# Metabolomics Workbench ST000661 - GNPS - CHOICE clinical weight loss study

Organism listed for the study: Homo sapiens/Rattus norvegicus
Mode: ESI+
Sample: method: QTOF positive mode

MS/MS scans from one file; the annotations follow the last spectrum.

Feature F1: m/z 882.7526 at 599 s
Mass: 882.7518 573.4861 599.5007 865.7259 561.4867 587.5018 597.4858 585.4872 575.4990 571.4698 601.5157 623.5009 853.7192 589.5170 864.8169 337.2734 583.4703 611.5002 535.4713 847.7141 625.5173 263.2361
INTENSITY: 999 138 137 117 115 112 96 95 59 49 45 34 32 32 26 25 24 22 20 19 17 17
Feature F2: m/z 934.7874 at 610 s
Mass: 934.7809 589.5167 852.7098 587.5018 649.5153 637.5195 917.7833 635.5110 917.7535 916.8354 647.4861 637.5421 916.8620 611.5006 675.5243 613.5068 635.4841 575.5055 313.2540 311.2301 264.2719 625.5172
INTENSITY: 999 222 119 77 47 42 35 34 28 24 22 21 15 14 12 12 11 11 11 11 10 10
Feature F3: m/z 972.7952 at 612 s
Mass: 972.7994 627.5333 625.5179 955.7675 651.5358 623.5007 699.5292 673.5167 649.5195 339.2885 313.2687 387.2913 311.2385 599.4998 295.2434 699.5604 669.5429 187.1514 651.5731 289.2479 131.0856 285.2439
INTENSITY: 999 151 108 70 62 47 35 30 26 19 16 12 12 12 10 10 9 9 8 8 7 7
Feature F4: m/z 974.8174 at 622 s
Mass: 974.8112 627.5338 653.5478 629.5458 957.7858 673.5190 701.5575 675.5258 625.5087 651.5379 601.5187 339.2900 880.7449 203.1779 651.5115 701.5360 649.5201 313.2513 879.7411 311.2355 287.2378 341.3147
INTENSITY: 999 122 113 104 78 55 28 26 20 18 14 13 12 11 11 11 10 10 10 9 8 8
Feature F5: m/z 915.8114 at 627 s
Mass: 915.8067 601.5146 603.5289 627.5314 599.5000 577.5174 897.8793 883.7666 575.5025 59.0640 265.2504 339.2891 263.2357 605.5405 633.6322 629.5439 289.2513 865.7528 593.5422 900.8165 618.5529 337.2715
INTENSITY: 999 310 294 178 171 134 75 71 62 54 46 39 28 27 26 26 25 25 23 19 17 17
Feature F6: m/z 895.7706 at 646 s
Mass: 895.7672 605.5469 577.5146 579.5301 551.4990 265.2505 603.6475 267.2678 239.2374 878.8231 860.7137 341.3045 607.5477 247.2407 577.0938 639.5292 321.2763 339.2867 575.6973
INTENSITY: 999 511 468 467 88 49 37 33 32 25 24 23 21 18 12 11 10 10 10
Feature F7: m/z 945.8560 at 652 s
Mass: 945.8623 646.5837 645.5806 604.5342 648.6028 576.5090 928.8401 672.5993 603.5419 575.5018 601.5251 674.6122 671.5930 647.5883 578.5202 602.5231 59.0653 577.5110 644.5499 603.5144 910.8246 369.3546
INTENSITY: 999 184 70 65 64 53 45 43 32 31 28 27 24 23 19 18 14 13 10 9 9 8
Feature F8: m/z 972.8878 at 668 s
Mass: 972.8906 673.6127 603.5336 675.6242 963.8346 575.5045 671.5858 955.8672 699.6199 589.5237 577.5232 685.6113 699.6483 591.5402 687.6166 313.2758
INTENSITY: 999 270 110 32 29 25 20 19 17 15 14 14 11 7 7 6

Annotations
F1 (882.7526): Ion formula C56H100NO6+; adduct and structure open. Class: Glycerolipids. (p = 0.97).
Peak formulas, by exact mass: 882.7518 = C56H100NO6+ (precursor); 865.7259 = C56H97O6+; 853.7192 = C54H95NO6+•; 847.7141 = C56H95O5+; 625.5173 = C41H69O4+; 623.5009 = C41H67O4+; 611.5002 = C40H67O4+; 599.5007 = C39H67O4+; 597.4858 = C39H65O4+; 589.5170 = C38H69O4+; 587.5018 = C38H67O4+; 585.4872 = C38H65O4+; 583.4703 = C38H63O4+; 573.4861 = C37H65O4+; 571.4698 = C37H63O4+; 561.4867 = C36H65O4+; 535.4713 = C34H63O4+; 337.2734 = C21H37O3+; 263.2361 = C18H31O+
F2 (934.7874): Ion formula C60H104NO6+; adduct and structure open. Class: Glycerolipids.
Peak formulas, by exact mass: 934.7809 = C60H104NO6+ (precursor); 917.7833 = C60H103NO5+•; 852.7098 = C54H94NO6+; 637.5421 = C39H73O6+; 637.5195 = C42H69O4+; 635.5110 = C38H69NO6+•; 625.5172 = C41H69O4+; 611.5006 = C40H67O4+; 589.5167 = C38H69O4+; 587.5018 = C38H67O4+; 575.5055 = C37H67O4+; 313.2540 = C22H33O+
F3 (972.7952): Ion formula C63H106NO6+; adduct and structure open. Class: Glycerolipids.
Peak formulas, by exact mass: 972.7994 = C63H106NO6+ (precursor); 673.5167 = C45H69O4+; 669.5429 = C43H73O5+; 651.5731 = C44H75O3+; 651.5358 = C43H71O4+; 649.5195 = C43H69O4+; 627.5333 = C41H71O4+; 625.5179 = C41H69O4+; 623.5007 = C41H67O4+; 339.2885 = C21H39O3+; 311.2385 = C22H31O+; 295.2434 = C22H31+; 285.2439 = C17H33O3+; 131.0856 = C10H11+
F4 (974.8174): Ion formula C63H108NO6+; adduct and structure open. Class: Glycerolipids. (p = 0.99).
Peak formulas, by exact mass: 974.8112 = C63H108NO6+ (precursor); 957.7858 = C63H105O6+; 879.7411 = C57H99O6+; 701.5575 = C43H75NO6+•; 673.5190 = C45H69O4+; 653.5478 = C43H73O4+; 651.5379 = C43H71O4+; 649.5201 = C43H69O4+; 627.5338 = C41H71O4+; 625.5087 = C40H67NO4+•; 601.5187 = C39H69O4+; 339.2900 = C21H39O3+; 313.2513 = C22H33O+; 311.2355 = C22H31O+; 287.2378 = C20H31O+
F5 (915.8114): Ion formula C57H107N2O6+; adduct and structure open. This ion alone may not settle the call. (p = 0.91).
Peak formulas, by exact mass: 915.8067 = C57H107N2O6+ (precursor); 883.7666 = C56H101NO6+•; 629.5439 = C36H73N2O6+; 603.5289 = C34H71N2O6+; 601.5146 = C34H69N2O6+; 599.5000 = C34H67N2O6+; 575.5025 = C37H67O4+; 339.2891 = C21H39O3+; 337.2715 = C16H37N2O5+; 289.2513 = C20H33O+; 263.2357 = C18H31O+
F6 (895.7706): Likely formula C56H104O6 ([M+Na]+, ion C56H104NaO6+).
Peak formulas, by exact mass: 895.7672 = C56H104NaO6+ (precursor); 605.5469 = C37H74NaO4+; 579.5301 = C35H72NaO4+; 577.5146 = C35H70NaO4+; 551.4990 = C33H68NaO4+; 341.3045 = C21H41O3+; 267.2678 = C18H35O+; 265.2505 = C16H34NaO+; 239.2374 = C16H31O+
F7 (945.8560): Ion formula C59H113N2O6+; adduct and structure open. This ion alone may not settle the call.
Peak formulas, by exact mass: 945.8623 = C59H113N2O6+ (precursor); 910.8246 = C59H108NO5+; 671.5930 = C39H79N2O6+
F8 (972.8878): Likely formula C62H114O6 ([M+NH4]+, ion C62H118NO6+). Class: Glycerolipids. (p = 0.97).
Peak formulas, by exact mass: 972.8906 = C62H118NO6+ (precursor); 955.8672 = C62H115O6+; 699.6483 = C43H87O6+; 685.6113 = C45H81O4+; 673.6127 = C44H81O4+; 603.5336 = C39H71O4+; 575.5045 = C37H67O4+
